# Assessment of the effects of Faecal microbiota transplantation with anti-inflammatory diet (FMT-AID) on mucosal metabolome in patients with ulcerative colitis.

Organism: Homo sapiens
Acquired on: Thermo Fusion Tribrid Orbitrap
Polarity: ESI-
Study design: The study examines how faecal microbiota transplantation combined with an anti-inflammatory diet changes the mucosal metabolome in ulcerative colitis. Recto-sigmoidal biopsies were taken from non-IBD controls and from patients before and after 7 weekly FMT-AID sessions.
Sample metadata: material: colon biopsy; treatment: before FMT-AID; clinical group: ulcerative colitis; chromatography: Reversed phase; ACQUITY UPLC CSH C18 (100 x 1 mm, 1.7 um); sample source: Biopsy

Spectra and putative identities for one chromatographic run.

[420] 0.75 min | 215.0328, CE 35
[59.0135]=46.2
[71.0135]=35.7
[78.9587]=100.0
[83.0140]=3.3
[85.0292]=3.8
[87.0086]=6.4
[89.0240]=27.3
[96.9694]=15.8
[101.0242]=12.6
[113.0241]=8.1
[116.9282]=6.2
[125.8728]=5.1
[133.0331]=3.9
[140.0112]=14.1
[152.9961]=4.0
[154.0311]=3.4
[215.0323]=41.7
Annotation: Ion C5H12O7P-, likely [M-H]- of C5H13O7P; structure open.
Fragment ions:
  215.0323 C5H12O7P- (precursor)
  152.9961 C3H6O5P- loss of C2H6O2
  113.0241 C5H5O3-
  101.0242 C4H5O3-
  96.9694 H2O4P-
  89.0240 C3H5O3-
  87.0086 C3H3O3-
  78.9587 O3P-
  71.0135 C3H3O2-
  59.0135 C2H3O2-
Possible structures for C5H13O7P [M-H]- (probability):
  2-C-Methylerythritol 4-phosphate, CC(O)(CO)C(O)COP(=O)(O)O: 0.30
  1-hydroxy-pentane-3,4-diol-5-phosphate, O=P(O)(O)OCC(O)C(O)CCO: 0.08
  [2-hydroxy-3-(2-hydroxyethoxy)propyl] dihydrogen phosphate, O=P(O)(O)OCC(O)COCCO: 0.07
  2,3-dihydroxypropyl 2-hydroxyethyl hydrogen phosphate, O=P(O)(OCCO)OCC(O)CO: 0.05
  none of these: 0.50

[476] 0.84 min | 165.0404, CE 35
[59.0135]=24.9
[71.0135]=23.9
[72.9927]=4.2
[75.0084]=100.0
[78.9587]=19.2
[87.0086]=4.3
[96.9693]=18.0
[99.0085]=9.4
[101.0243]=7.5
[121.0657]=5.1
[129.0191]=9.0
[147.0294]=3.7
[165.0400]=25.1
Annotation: Composition C5H9O6-; not identified further. Likely class: Organooxygen compounds.
Fragment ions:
  165.0400 C5H9O6- (precursor)
  129.0191 C5H5O4- loss of 2 H2O
  101.0243 C4H5O3- loss of CH2O2 + H2O
  99.0085 C4H3O3- loss of CH6O3
  87.0086 C3H3O3- loss of C2H6O3
  75.0084 C2H3O3- loss of C3H6O3
  72.9927 C2HO3- loss of C3H8O3
  71.0135 C3H3O2- loss of C2H6O4
  59.0135 C2H3O2-

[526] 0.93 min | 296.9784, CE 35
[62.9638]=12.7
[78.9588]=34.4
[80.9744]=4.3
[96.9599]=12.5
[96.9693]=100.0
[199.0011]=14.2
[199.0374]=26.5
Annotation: Ion C4H11O11P2-, likely [M-H]- of C4H12O11P2; structure open.
Fragment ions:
  199.0011 C4H8O7P- loss of H3PO4
  96.9693 H2O4P-
  80.9744 H2O3P-
  78.9588 O3P-
Possible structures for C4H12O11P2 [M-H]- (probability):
  O=P(O)(O)OCC(O)C(O)C(O)OP(=O)(O)O (in silico): 0.14
  O=P(O)(O)OP(=O)(O)OC(O)C(O)C(O)CO: 0.11
  O=P(O)(O)OCC(O)C(COP(=O)(O)O)OO (in silico): 0.03
  none of these: 0.72

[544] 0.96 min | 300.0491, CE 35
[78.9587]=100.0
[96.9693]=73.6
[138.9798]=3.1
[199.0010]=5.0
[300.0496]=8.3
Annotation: Composition C8H15NO9P-; not identified further. Likely class: Organooxygen compounds.
Fragment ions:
  300.0496 C8H15NO9P- (precursor)
  199.0010 C4H8O7P-
  96.9693 H2O4P-
  78.9587 O3P-

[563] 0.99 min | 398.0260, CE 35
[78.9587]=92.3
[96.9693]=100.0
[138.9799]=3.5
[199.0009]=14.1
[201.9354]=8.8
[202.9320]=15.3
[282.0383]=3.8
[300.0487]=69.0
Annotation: Composition C8H18NO13P2-; not identified further.
Fragment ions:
  300.0487 C8H15NO9P- loss of H3PO4
  199.0009 C4H8O7P-
  96.9693 H2O4P-
  78.9587 O3P-

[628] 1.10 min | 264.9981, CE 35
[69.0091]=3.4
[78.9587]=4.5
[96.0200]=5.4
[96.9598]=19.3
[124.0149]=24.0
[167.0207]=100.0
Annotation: Formula only (level 4): C5H7N4O7P, [M-H]-.
Fragment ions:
  167.0207 C5H3N4O3- loss of H3PO4
  124.0149 C4H2N3O2-
  96.0200 C3H2N3O-
  78.9587 O3P-

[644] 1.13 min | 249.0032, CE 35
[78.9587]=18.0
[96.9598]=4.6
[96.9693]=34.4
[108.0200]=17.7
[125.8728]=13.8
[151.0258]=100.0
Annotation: C5H6N4O6P- fits the precursor and fragments; [M-H]- of C5H7N4O6P. Structure not assigned.
Fragment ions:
  151.0258 C5H3N4O2- loss of H3PO4
  108.0200 C4H2N3O-
  96.9693 H2O4P-
  78.9587 O3P-

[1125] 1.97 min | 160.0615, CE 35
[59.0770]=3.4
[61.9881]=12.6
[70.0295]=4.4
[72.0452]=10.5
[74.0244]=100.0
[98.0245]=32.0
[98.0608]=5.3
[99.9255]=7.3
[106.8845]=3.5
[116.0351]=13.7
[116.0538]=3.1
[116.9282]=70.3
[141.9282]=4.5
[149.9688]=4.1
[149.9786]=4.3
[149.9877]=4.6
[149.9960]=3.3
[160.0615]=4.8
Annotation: Composition C6H10NO4-; not identified further.
Fragment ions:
  160.0615 C6H10NO4- (precursor)
  116.0351 C4H6NO3- loss of C2H4O
  98.0608 C5H8NO- loss of CH2O3
  98.0245 C4H4NO2- loss of C2H6O2
  74.0244 C2H4NO2- loss of C4H6O2
  72.0452 C3H6NO- loss of C3H4O3
  70.0295 C3H4NO- loss of C3H6O3

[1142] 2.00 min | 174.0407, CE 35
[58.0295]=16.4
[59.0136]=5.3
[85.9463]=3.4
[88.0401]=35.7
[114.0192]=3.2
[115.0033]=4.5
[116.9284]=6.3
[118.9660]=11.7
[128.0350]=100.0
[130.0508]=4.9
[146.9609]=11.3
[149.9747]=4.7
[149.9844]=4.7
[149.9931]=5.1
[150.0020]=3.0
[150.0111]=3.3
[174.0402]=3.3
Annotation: Composition C6H8NO5-; not identified further.
Fragment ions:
  174.0402 C6H8NO5- (precursor)
  130.0508 C5H8NO3- loss of CO2
  128.0350 C5H6NO3- loss of CH2O2
  115.0033 C4H3O4- loss of C2H5NO
  88.0401 C3H6NO2- loss of C3H2O3
  59.0136 C2H3O2-
  58.0295 C2H4NO-

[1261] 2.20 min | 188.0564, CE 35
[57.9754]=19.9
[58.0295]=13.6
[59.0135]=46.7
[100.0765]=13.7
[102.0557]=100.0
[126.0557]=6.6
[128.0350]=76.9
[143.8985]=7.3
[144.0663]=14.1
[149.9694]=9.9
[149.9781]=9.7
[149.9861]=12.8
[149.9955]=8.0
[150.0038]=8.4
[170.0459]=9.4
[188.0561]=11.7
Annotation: Composition C7H10NO5-; not identified further.
Fragment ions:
  188.0561 C7H10NO5- (precursor)
  170.0459 C7H8NO4- loss of H2O
  144.0663 C6H10NO3- loss of CO2
  128.0350 C5H6NO3- loss of C2H4O2
  126.0557 C6H8NO2- loss of CH2O3
  102.0557 C4H8NO2- loss of C3H2O3
  100.0765 C5H10NO- loss of C2O4
  59.0135 C2H3O2-
  58.0295 C2H4NO-

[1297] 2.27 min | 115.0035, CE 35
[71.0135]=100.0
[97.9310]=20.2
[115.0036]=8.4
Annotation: Ion C4H3O4-, likely [M-H]- of C4H4O4; structure open.
Fragment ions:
  115.0036 C4H3O4- (precursor)
  71.0135 C3H3O2- loss of CO2
Possible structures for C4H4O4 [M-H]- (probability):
  Fumaric acid, O=C(O)C=CC(=O)O: 0.36
  5,5-dihydroxyfuran-2-one, O=C1C=CC(O)(O)O1: 0.11
  3-hydroxy-4-oxobut-2-enoic acid, O=CC(O)=CC(=O)O: 0.08
  none of these: 0.45

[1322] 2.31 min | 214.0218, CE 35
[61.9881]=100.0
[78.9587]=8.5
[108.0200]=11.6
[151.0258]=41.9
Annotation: Best ion formula, uncertain: C5H4N5O5-.
Fragment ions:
  108.0200 C4H2N3O-

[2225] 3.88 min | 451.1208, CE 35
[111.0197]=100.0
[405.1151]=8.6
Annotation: Composition C16H23N2O13-; not identified further.
Fragment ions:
  405.1151 C15H21N2O11- loss of CH2O2
  111.0197 C4H3N2O2-

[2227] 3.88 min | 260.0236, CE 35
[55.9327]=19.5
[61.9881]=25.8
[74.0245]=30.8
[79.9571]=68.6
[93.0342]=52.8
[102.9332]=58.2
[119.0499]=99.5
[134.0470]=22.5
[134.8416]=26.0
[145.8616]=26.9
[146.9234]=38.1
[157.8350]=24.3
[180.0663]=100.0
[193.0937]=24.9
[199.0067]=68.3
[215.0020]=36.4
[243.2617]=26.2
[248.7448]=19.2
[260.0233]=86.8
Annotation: Composition C9H10NO6S-; not identified further.
Fragment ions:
  260.0233 C9H10NO6S- (precursor)
  215.0020 C8H7O5S- loss of CH3NO
  199.0067 C8H7O4S- loss of CH3NO2
  180.0663 C9H10NO3- loss of SO3
  119.0499 C8H7O-
  93.0342 C6H5O-
  74.0245 C2H4NO2-

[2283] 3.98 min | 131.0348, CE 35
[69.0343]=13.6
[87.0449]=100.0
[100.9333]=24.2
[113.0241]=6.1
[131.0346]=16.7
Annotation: Composition C5H7O4-; not identified further.
Fragment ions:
  131.0346 C5H7O4- (precursor)
  113.0241 C5H5O3- loss of H2O
  87.0449 C4H7O2- loss of CO2
  69.0343 C4H5O- loss of CH2O3

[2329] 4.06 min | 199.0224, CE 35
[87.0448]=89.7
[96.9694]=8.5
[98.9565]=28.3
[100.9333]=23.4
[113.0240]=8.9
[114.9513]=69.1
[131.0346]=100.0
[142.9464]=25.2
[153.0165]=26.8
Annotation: Composition C6H8NaO6-; not identified further. Another ion of the same compound would help confirm this.
Fragment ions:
  153.0165 C5H6NaO4- loss of CH2O2
  131.0346 C5H7O4- loss of CHNaO2
  113.0240 C5H5O3- loss of CH3NaO3
  87.0448 C4H7O2-

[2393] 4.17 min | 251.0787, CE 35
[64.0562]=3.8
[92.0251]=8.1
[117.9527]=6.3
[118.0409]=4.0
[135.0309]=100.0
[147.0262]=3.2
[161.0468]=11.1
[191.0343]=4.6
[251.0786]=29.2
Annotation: Composition C10H11N4O4-; not identified further. Likely class: Purine nucleosides.
Fragment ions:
  251.0786 C10H11N4O4- (precursor)
  161.0468 C7H5N4O- loss of C3H6O3
  135.0309 C5H3N4O-
  118.0409 C6H4N3-
  92.0251 C4H2N3-

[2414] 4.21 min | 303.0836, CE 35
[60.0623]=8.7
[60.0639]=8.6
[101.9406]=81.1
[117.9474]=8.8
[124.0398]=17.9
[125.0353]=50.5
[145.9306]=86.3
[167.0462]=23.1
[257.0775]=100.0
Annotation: Composition C11H15N2O8-; not identified further. Likely class: Pyrimidine nucleosides.
Fragment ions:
  257.0775 C10H13N2O6- loss of CH2O2
  167.0462 C7H7N2O3-
  125.0353 C5H5N2O2-
  124.0398 C6H6NO2-

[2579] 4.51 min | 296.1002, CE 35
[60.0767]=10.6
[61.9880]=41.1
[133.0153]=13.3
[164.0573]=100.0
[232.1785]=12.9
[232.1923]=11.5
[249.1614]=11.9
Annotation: Composition C11H14N5O5-; not identified further.
Fragment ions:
  164.0573 C6H6N5O-

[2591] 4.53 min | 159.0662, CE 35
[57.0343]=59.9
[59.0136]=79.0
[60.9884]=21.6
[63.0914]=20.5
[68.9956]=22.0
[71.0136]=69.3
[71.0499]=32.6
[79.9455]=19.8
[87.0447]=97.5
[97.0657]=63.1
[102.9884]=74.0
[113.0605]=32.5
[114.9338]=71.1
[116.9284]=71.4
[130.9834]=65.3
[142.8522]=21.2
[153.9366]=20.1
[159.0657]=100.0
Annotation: Composition C7H11O4-; not identified further.
Fragment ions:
  159.0657 C7H11O4- (precursor)
  113.0605 C6H9O2- loss of CH2O2
  97.0657 C6H9O- loss of CH2O3
  87.0447 C4H7O2- loss of C3H4O2
  71.0499 C4H7O- loss of C3H4O3
  71.0136 C3H3O2- loss of C4H8O2
  59.0136 C2H3O2-
  57.0343 C3H5O-

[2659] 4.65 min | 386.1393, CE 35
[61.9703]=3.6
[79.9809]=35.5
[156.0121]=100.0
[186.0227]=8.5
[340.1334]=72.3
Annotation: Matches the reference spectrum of Sulpiride. Formula C15H23N3O4S, ion [M+HCOO]-, structure CCN1CCCC1CNC(=O)c1cc(S(N)(=O)=O)ccc1OC.
Fragment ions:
  340.1334 C15H22N3O4S- loss of CH2O2
  186.0227 C7H8NO3S-
  156.0121 C6H6NO2S-

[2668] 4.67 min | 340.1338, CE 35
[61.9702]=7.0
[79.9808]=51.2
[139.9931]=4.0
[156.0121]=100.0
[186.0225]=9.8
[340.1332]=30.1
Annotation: [M-H]- of Sulpiride (C15H23N3O4S); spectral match. CCN1CCCC1CNC(=O)c1cc(S(N)(=O)=O)ccc1OC No standard was run, so an isomer is possible. May be an in-source fragment of 2659.
Fragment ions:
  340.1332 C15H22N3O4S- (precursor)
  186.0225 C7H8NO3S-
  156.0121 C6H6NO2S-
